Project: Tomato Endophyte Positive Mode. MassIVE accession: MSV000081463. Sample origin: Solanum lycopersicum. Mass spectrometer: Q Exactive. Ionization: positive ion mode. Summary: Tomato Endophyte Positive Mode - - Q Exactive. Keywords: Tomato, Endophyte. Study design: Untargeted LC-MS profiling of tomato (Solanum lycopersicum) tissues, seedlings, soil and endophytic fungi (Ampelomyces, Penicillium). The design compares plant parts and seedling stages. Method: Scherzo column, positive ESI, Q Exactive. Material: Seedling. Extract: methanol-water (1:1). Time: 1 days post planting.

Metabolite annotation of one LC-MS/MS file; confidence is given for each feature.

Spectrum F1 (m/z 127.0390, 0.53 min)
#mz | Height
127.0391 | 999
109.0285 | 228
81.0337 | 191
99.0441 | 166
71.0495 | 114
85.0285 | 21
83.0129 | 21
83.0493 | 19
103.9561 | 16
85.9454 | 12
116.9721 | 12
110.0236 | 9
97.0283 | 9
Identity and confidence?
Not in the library, but it fragments like patulin (O=C1C=C2C(=CCOC2O)O1) offset by -27.9949 = -CO. Likely C6H6O3, observed as [M+H]+. Treat the relationship as a lead only.
Peak assignments: 71.0495 C4H7O+ loss of C2O2 | 81.0337 C5H5O+ loss of CH2O2 | 83.0129 C4H3O2+ loss of C2H4O | 83.0493 C5H7O+ loss of CO2 | 85.0285 C4H5O2+ loss of C2H2O | 99.0441 C5H7O2+ loss of CO | 109.0285 C6H5O2+ loss of H2O | 127.0391 precursor

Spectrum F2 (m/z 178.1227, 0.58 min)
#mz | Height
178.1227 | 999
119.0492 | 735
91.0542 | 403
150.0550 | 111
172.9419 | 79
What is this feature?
The ion is C11H16NO+. Estimated probability 1.00.
Chance of each structure for C11H16NO [M]+: [(E)-2-(4-hydroxyphenyl)ethenyl]-trimethylazanium, C[N+](C)(C)C=Cc1ccc(O)cc1 (12%) | trimethyl(phenacyl)azanium, C[N+](C)(C)CC(=O)c1ccccc1 (10%) | trimethyl-(4-methylbenzoyl)azanium, Cc1ccc(C(=O)[N+](C)(C)C)cc1 (6%) | (2-formylphenyl)methyl-trimethylazanium, C[N+](C)(C)Cc1ccccc1C=O (5%) | not listed (67%)
Peak assignments: 91.0542 C7H7+ loss of C4H9NO | 119.0492 C8H7O+ loss of C3H9N | 178.1227 precursor

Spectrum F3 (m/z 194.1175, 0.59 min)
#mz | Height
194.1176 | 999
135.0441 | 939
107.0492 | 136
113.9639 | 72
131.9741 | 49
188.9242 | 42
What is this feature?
The ion is C11H16NO2+. Estimated probability 1.00.
Peak assignments: 107.0492 C7H7O+ loss of C4H9NO | 135.0441 C8H7O2+ loss of C3H9N | 194.1176 precursor

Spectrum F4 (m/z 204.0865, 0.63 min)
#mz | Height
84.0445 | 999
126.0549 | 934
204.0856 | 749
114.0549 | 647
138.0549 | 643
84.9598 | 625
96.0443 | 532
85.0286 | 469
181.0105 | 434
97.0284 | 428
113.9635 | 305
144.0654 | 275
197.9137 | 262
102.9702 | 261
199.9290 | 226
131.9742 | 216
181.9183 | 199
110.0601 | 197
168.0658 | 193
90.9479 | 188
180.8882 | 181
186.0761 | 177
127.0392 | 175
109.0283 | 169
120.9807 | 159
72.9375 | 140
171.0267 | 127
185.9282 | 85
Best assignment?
The ion is C8H14NO5+. Estimated probability 1.00.
Chance of each structure: N-Acetyl-D-Mannosamine, CC(=O)NC(C=O)C(O)C(O)C(O)CO as [M+H-H2O]+ (10%) | CC1=NC2C(O1)OC(CO)C(O)C2O as [M+H]+ (10%) | OCC1OC2OCC=NC2C(O)C1O as [M+H]+ (3%) | not listed (77%)
Peak assignments: 84.0445 C4H6NO+ | 85.0286 C4H5O2+ | 96.0443 C5H6NO+ | 97.0284 C5H5O2+ | 109.0283 C6H5O2+ loss of C2H9NO3 | 110.0601 C6H8NO+ loss of C2H6O4 | 114.0549 C5H8NO2+ loss of C3H6O3 | 126.0549 C6H8NO2+ loss of C2H6O3 | 127.0392 C6H7O3+ loss of C2H7NO2 | 138.0549 C7H8NO2+ loss of CH6O3 | 144.0654 C6H10NO3+ loss of C2H4O2 | 168.0658 C8H10NO3+ loss of 2 H2O | 186.0761 C8H12NO4+ loss of H2O | 204.0856 precursor

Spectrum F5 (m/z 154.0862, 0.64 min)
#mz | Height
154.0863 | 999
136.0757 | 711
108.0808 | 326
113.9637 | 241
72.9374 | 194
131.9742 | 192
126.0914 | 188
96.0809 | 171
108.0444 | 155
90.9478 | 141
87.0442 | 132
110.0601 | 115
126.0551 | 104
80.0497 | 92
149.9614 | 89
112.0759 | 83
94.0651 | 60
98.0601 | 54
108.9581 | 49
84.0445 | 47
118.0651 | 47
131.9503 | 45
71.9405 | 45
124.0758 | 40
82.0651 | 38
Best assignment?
The ion is C8H12NO2+. Estimated probability 1.00.
Peak assignments: 80.0497 C5H6N+ loss of C3H6O2 | 82.0651 C5H8N+ loss of C3H4O2 | 84.0445 C4H6NO+ loss of C4H6O | 87.0442 C4H7O2+ loss of C4H5N | 94.0651 C6H8N+ loss of C2H4O2 | 96.0809 C6H10N+ loss of C2H2O2 | 98.0601 C5H8NO+ loss of C3H4O | 108.0444 C6H6NO+ loss of C2H6O | 108.0808 C7H10N+ loss of CH2O2 | 110.0601 C6H8NO+ loss of C2H4O | 112.0759 C6H10NO+ loss of C2H2O | 118.0651 C8H8N+ loss of 2 H2O | 124.0758 C7H10NO+ loss of CH2O | 126.0551 C6H8NO2+ loss of C2H4 | 126.0914 C7H12NO+ loss of CO | 136.0757 C8H10NO+ loss of H2O | 154.0863 precursor

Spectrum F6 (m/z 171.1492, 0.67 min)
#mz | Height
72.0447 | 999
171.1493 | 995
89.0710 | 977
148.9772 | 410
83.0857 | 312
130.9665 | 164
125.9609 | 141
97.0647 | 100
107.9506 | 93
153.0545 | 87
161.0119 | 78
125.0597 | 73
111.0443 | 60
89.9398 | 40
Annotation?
Ion C9H19N2O+, likely [M+H]+ of C9H18N2O; structure open. Estimated probability 0.95.
Chance of each structure for C9H18N2O [M+H]+: 3-Cyclohexyl-1,1-dimethylurea, CN(C)C(=O)NC1CCCCC1 (27%) | not listed (73%)
Peak assignments: 72.0447 C3H6NO+ loss of C6H13N | 83.0857 C6H11+ loss of C3H8N2O | 89.0710 C3H9N2O+ loss of C6H10 | 97.0647 C6H9O+ loss of C3H10N2 | 171.1493 precursor

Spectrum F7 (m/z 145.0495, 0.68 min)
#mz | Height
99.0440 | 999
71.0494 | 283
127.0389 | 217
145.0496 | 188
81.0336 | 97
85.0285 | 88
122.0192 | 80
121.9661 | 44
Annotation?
The ion is C6H9O4+. Estimated probability 1.00.
Peak assignments: 71.0494 C4H7O+ loss of C2H2O3 | 81.0336 C5H5O+ loss of CH2O2 + H2O | 85.0285 C4H5O2+ loss of C2H4O2 | 99.0440 C5H7O2+ loss of CH2O2 | 127.0389 C6H7O3+ loss of H2O | 145.0496 precursor

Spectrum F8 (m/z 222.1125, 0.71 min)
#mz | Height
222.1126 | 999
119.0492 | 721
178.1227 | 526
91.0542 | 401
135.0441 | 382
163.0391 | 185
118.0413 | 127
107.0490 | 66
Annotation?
The ion is C12H16NO3+. Estimated probability 1.00.
Peak assignments: 91.0542 C7H7+ | 107.0490 C7H7O+ | 118.0413 C8H6O+• | 119.0492 C8H7O+ | 135.0441 C8H7O2+ loss of C4H9NO | 163.0391 C9H7O3+ loss of C3H9N | 178.1227 C11H16NO+ loss of CO2 | 222.1126 precursor

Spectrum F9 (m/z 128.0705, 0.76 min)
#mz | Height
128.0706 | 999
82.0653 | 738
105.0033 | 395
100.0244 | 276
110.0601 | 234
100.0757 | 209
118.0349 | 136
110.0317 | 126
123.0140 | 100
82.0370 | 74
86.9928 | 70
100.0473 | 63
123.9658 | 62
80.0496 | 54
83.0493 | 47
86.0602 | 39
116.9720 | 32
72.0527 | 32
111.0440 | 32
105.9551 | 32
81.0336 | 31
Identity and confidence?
The ion is C6H10NO2+. Estimated probability 0.97.
Peak assignments: 80.0496 C5H6N+ loss of CH4O2 | 81.0336 C5H5O+ loss of CH5NO | 82.0653 C5H8N+ loss of CH2O2 | 83.0493 C5H7O+ loss of CH3NO | 86.0602 C4H8NO+ loss of C2H2O | 100.0757 C5H10NO+ loss of CO | 110.0601 C6H8NO+ loss of H2O | 111.0440 C6H7O2+ loss of NH3 | 128.0706 precursor

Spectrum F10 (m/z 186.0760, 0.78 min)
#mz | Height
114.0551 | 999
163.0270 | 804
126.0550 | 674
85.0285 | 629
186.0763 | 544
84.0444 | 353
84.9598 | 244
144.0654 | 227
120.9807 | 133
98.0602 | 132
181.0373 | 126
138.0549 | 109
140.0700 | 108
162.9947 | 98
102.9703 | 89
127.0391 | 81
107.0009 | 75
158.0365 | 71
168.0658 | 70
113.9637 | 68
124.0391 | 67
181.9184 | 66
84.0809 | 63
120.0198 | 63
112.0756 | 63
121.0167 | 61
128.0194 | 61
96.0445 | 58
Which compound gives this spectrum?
The ion is C8H12NO4+. Estimated probability 0.97.
Peak assignments: 84.0444 C4H6NO+ | 84.0809 C5H10N+ | 85.0285 C4H5O2+ | 96.0445 C5H6NO+ loss of C3H6O3 | 98.0602 C5H8NO+ loss of C3H4O3 | 112.0756 C6H10NO+ loss of C2H2O3 | 114.0551 C5H8NO2+ loss of C3H4O2 | 124.0391 C6H6NO2+ loss of C2H6O2 | 126.0550 C6H8NO2+ loss of C2H4O2 | 127.0391 C6H7O3+ loss of C2H5NO | 138.0549 C7H8NO2+ loss of CH4O2 | 140.0700 C7H10NO2+ loss of CH2O2 | 144.0654 C6H10NO3+ loss of C2H2O | 168.0658 C8H10NO3+ loss of H2O | 186.0763 precursor

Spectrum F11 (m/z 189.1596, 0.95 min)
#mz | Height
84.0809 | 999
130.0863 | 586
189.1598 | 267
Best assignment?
The ion is C9H21N2O2+. Likely class: Carboxylic acids and derivatives. Estimated probability 1.00.
Peak assignments: 84.0809 C5H10N+ | 130.0863 C6H12NO2+ loss of C3H9N | 189.1598 precursor

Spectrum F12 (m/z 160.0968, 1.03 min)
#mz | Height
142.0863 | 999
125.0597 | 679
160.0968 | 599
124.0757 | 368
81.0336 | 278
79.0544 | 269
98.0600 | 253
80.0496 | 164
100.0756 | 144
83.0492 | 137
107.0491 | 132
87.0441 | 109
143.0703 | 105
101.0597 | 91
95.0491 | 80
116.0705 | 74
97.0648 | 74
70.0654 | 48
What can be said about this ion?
The ion is C7H14NO3+. Estimated probability 0.99.
Peak assignments: 70.0654 C4H8N+ loss of C3H6O3 | 79.0544 C6H7+ loss of CH7NO3 | 80.0496 C5H6N+ loss of C2H8O3 | 81.0336 C5H5O+ loss of C2H9NO2 | 83.0492 C5H7O+ loss of C2H7NO2 | 87.0441 C4H7O2+ loss of C3H7NO | 95.0491 C6H7O+ loss of CH7NO2 | 97.0648 C6H9O+ loss of CH5NO2 | 98.0600 C5H8NO+ loss of C2H6O2 | 100.0756 C5H10NO+ loss of C2H4O2 | 101.0597 C5H9O2+ loss of C2H5NO | 107.0491 C7H7O+ loss of 2 H2O + NH3 | 116.0705 C5H10NO2+ loss of C2H4O | 124.0757 C7H10NO+ loss of 2 H2O | 125.0597 C7H9O2+ loss of H2O + NH3 | 142.0863 C7H12NO2+ loss of H2O | 143.0703 C7H11O3+ loss of NH3 | 160.0968 precursor
